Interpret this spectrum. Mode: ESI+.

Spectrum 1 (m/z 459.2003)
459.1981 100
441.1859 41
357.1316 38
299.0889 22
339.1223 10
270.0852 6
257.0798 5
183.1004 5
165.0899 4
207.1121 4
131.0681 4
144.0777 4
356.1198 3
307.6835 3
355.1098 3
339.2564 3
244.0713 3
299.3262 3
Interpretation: Formula only (level 4): C21H26N6O6, [M+H]+. Elutes at 261 s.
Peak formulas, by exact mass: 165.0899: C10H13O2+; 183.1004: C10H15O3+; 207.1121: C11H15N2O2+; 244.0713: C12H10N3O3+; 257.0798: C15H13O4+; 441.1859: C21H25N6O5+ (H2O lost); 459.1981: C21H27N6O6+ precursor

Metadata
Listed for the study as a whole: Aspergillus parvulus, Aspergillus christenseniae, Talaromyces islandicus, Penicillium cf. griseofulvum
MS platform: 6545 Q-TOF LC/MS
Project: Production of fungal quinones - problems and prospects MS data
